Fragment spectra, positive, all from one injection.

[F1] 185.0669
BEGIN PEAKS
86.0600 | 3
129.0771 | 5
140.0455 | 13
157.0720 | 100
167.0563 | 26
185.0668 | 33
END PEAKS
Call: Ion formula C6H9N4O3+; adduct and structure open. Class: Diazines. Possibly formed in the source. Observed at 324 s.

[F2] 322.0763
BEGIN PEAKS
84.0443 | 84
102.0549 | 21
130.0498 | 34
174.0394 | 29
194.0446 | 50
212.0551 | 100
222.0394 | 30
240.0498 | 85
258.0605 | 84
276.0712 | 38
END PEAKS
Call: C11H16NO10+; most likely C11H15NO10 as [M+H]+. No structure assigned. Class: Carboxylic acids and derivatives. Observed at 280 s.
Structure candidates for C11H15NO10 [M+H]+, most likely first: O=C(O)CCC(NC(=O)CC(O)(CC(=O)O)C(=O)O)C(=O)O (37%); O=C(O)CCC(NC(=O)C(O)(CC(=O)O)CC(=O)O)C(=O)O (11%); NC(CCC(=O)O)C(=O)OC(CC(=O)O)(CC(=O)O)C(=O)O (6%); none of these (46%)

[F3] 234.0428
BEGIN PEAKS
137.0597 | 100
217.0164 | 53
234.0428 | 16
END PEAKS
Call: Ion formula C8H12NO5S+; adduct and structure open. Class: Organic sulfuric acids and derivatives. Observed at 320 s.

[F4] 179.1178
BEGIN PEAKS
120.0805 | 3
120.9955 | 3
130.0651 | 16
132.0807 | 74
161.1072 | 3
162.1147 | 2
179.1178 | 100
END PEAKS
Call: Ion formula C10H15N2O+; adduct and structure open. Class: Pyridines and derivatives. Observed at 287 s.

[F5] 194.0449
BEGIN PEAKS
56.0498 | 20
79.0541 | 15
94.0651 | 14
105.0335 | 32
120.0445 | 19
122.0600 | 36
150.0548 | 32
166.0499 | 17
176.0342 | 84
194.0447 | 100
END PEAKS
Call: Ion formula C9H8NO4+; adduct and structure open. Observed at 275 s.

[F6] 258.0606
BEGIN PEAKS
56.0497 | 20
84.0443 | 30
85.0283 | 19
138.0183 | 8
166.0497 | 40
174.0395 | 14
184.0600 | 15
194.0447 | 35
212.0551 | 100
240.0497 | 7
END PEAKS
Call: Ion formula C10H12NO7+; adduct and structure open. Class: Carboxylic acids and derivatives. Co-elutes with F2, which gives this ion as a fragment: possibly formed in the source. Observed at 279 s.

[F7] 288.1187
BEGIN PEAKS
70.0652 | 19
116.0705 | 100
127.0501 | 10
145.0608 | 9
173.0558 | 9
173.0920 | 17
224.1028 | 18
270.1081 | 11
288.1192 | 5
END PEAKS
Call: C11H18N3O6+; most likely C11H17N3O6 as [M+H]+. No structure assigned. Observed at 305 s.
Structure candidates for C11H17N3O6 [M+H]+, most likely first: Asp-Gly-Pro, NC(CC(=O)O)C(=O)NCC(=O)N1CCCC1C(=O)O (27%); NC(CC(=O)NCC(=O)N1CCCC1C(=O)O)C(=O)O (in silico) (9%); none of these (64%)

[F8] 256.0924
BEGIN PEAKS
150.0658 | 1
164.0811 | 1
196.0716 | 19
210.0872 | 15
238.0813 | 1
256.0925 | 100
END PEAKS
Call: C10H14N3O5+; most likely C10H13N3O5 as [M+H]+. No structure assigned. Observed at 320 s.

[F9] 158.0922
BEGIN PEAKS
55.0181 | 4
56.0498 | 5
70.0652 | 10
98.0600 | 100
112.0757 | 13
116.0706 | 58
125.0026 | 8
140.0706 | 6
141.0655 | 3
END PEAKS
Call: Ion formula C6H12N3O2+; adduct and structure open. Observed at 319 s.

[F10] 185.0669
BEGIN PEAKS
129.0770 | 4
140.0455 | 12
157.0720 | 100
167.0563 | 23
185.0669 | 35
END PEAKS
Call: Ion formula C6H9N4O3+; adduct and structure open. Class: Diazines. Observed at 302 s.

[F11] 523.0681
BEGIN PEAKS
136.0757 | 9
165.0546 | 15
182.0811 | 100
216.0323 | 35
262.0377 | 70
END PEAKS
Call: Ion formula C18H23N2O12S2+; adduct and structure open. Class: Carboxylic acids and derivatives. Observed at 310 s.

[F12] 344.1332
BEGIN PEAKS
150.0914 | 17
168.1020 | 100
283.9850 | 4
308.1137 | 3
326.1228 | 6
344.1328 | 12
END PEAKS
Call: Ion formula C15H22NO8+; adduct and structure open. Class: Organooxygen compounds. Observed at 323 s.

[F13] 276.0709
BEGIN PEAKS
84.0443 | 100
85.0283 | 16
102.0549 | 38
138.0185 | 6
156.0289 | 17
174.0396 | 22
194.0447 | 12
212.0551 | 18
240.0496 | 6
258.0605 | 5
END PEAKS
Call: Ion formula C10H14NO8+; adduct and structure open. Class: Carboxylic acids and derivatives. Observed at 277 s.

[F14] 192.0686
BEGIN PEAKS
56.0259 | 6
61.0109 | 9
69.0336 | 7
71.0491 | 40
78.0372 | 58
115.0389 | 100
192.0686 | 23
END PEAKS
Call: C7H14NO3S+; most likely C7H13NO3S as [M+H]+. No structure assigned. Observed at 311 s.

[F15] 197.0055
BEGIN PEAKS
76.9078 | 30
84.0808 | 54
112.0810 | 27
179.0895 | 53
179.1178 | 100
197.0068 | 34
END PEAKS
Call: No annotation. Observed at 297 s.

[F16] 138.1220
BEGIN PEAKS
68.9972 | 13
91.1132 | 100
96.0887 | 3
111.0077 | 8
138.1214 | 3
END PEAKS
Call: Unknown. Observed at 295 s.

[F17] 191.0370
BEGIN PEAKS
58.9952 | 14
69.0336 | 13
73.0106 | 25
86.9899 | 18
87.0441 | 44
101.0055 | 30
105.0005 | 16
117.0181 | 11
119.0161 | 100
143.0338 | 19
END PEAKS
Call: Ion formula C7H11O4S+; adduct and structure open. Observed at 273 s.
Structure candidates for C7H12O5S [M+H-H2O]+, most likely first: O=C(O)CCCS(=O)CCC(=O)O (in silico) (12%); none of these (88%)

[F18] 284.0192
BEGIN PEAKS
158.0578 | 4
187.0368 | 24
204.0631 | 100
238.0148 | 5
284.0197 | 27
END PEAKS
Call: C9H11NNaO6S+; most likely C9H11NO6S as [M+Na]+. No structure assigned. Observed at 302 s.
Structure candidates for C9H11NO6S [M+Na]+, most likely first: tyrosine O-sulfate, NC(Cc1ccc(OS(=O)(=O)O)cc1)C(=O)O (21%); N-sulfotyrosine, O=C(O)C(Cc1ccc(O)cc1)NS(=O)(=O)O (5%); none of these (74%)

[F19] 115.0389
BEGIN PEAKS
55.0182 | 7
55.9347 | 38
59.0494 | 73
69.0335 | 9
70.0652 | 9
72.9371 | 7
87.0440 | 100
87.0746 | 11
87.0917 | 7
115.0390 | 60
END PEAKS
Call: C5H7O3+; most likely C5H6O3 as [M+H]+. No structure assigned. Observed at 273 s.

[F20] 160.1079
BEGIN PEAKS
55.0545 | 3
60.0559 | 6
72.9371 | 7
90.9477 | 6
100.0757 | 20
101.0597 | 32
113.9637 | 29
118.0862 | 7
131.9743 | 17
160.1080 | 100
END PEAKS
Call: C6H14N3O2+; most likely C6H13N3O2 as [M+H]+. No structure assigned. Observed at 291 s.
Structure candidates for C6H13N3O2 [M+H]+, most likely first: delta-guanidinovaleric acid, N=C(N)NCCCCC(=O)O (49%); none of these (51%)

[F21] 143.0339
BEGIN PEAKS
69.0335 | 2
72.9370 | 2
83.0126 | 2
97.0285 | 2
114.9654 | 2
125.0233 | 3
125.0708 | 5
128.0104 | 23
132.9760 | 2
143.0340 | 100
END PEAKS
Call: C6H7O4+; most likely C6H6O4 as [M+H]+. No structure assigned. Observed at 276 s.

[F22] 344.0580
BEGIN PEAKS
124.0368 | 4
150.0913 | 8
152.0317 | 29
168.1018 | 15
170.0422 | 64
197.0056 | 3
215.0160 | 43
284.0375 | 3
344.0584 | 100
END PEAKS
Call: C11H15NNaO10+; most likely C11H15NO10 as [M+Na]+. No structure assigned. Class: Carboxylic acids and derivatives. Observed at 278 s.
Structure candidates for C11H15NO10 [M+Na]+, most likely first: O=C(O)CCC(NC(=O)CC(O)(CC(=O)O)C(=O)O)C(=O)O (16%); O=C(O)CCC(NC(=O)C(O)(CC(=O)O)CC(=O)O)C(=O)O (5%); NC(CCC(=O)OC(CC(=O)O)(CC(=O)O)C(=O)O)C(=O)O (5%); NC(CCC(=O)O)C(=O)OC(CC(=O)O)(CC(=O)O)C(=O)O (4%); none of these (70%)

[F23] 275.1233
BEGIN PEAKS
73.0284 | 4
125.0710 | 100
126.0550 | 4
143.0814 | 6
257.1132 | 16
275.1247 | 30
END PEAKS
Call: C11H19N2O6+; most likely C11H18N2O6 as [M+H]+. No structure assigned. Observed at 323 s.

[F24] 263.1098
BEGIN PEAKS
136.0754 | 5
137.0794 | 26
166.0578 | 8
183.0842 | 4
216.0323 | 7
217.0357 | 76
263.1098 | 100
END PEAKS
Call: Unknown. Observed at 301 s.

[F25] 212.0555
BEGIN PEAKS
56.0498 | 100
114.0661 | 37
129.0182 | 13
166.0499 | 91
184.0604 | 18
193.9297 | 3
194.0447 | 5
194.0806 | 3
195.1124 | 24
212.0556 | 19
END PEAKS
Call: Ion formula C9H10NO5+; adduct and structure open. Class: Carboxylic acids and derivatives. Observed at 277 s.

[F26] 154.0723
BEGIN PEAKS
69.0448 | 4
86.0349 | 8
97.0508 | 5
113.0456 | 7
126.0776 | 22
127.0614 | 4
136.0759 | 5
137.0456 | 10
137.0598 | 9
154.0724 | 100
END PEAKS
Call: Ion formula C5H8N5O+; adduct and structure open. Observed at 272 s.

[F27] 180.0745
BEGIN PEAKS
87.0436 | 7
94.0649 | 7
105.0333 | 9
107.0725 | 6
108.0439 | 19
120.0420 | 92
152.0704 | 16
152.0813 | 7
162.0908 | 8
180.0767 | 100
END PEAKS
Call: Ion formula C6H11N3NaO2+; adduct and structure open. This ion alone may not settle the call. Observed at 321 s.

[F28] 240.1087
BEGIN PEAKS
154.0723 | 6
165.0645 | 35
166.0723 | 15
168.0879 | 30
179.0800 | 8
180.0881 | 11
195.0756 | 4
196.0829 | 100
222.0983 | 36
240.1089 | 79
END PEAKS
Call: Neutral formula C9H13N5O3 ([M+H]+); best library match Dihydrobiopterin, SMILES CC(O)C(O)C1=Nc2c([nH]c(N)nc2=O)NC1. (Organoheterocyclic compounds / Pteridines and derivatives). Observed at 290 s.

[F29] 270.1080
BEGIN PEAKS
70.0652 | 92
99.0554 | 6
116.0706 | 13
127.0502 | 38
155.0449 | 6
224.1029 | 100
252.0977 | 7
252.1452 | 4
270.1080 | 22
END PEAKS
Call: C11H16N3O5+; most likely C11H15N3O5 as [M+H]+. No structure assigned. Class: Carboxylic acids and derivatives. Observed at 298 s.
Structure candidates for C11H15N3O5 [M+H]+, most likely first: CN1CC(=O)N(CC(=O)N2CCCC2C(=O)O)C1=O (47%); none of these (53%)

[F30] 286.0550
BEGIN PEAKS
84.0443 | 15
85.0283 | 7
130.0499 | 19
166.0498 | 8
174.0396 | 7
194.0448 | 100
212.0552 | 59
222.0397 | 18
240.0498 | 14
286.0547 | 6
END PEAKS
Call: Ion formula C11H12NO8+; adduct and structure open. Class: Carboxylic acids and derivatives. Observed at 274 s.
Structure candidates, most likely first: 2-(4-carboxy-2,6-dioxo-3H-pyridin-1-yl)pentanedioic acid, O=C(O)CCC(C(=O)O)N1C(=O)C=C(C(=O)O)CC1=O as [M+H]+ (8%); O=C(O)CCC(C(=O)O)N1C(=O)CC(O)(CC(=O)O)C1=O as [M+H-H2O]+ (6%); none of these (86%)

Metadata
Source: Homo sapiens
Material: urine
Method: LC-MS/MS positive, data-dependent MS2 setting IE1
Treatment: smokers
Data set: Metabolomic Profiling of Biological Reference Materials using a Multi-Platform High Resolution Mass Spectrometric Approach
Tags: Metabolomics, Biofluid
Accession: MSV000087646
